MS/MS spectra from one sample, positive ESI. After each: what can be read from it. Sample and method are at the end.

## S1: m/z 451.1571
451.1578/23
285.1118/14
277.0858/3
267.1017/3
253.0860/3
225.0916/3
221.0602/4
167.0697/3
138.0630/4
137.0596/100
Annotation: No annotation. Eluted at 3.2 min.

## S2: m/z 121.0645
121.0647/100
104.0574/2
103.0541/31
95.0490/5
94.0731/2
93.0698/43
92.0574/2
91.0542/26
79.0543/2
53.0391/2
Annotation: Ion formula C8H9O+; adduct and structure open. Eluted at 3.2 min.
Peak formulas, by exact mass: m/z 53.0391 C4H5+ loss of C4H4O | m/z 79.0543 C6H7+ loss of C2H2O | m/z 91.0542 C7H7+ loss of CH2O | m/z 93.0698 C7H9+ loss of CO | m/z 95.0490 C6H7O+ loss of C2H2 | m/z 103.0541 C8H7+ loss of H2O | m/z 121.0647 C8H9O+ (precursor)

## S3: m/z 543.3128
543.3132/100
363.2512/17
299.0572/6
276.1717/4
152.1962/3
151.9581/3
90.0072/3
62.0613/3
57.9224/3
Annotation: Unknown. Eluted at 3.3 min.

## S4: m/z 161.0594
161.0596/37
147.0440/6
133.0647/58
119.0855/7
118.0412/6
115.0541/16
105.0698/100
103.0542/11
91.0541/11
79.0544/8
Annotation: Ion formula C10H9O2+; adduct and structure open. Eluted at 3.4 min.
Peak formulas, by exact mass: m/z 79.0544 C6H7+ loss of C4H2O2 | m/z 91.0541 C7H7+ loss of C3H2O2 | m/z 103.0542 C8H7+ loss of C2H2O2 | m/z 105.0698 C8H9+ loss of C2O2 | m/z 115.0541 C9H7+ loss of CH2O2 | m/z 133.0647 C9H9O+ loss of CO | m/z 147.0440 C9H7O2+ loss of CH2 | m/z 161.0596 C10H9O2+ (precursor)

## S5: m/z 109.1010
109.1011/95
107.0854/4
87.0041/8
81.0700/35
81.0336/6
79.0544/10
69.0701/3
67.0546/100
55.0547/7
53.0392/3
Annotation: Ion formula C8H13+; adduct and structure open. Eluted at 3.5 min.
Peak formulas, by exact mass: m/z 55.0547 C4H7+ loss of C4H6 | m/z 67.0546 C5H7+ loss of C3H6 | m/z 79.0544 C6H7+ loss of C2H6 | m/z 81.0700 C6H9+ loss of C2H4 | m/z 109.1011 C8H13+ (precursor)

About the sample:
MS platform: Q Exactive
Preparation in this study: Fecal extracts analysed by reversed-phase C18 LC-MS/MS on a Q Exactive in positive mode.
This injection: run type: medium control
Title: ONR Primary - Rat - fecal
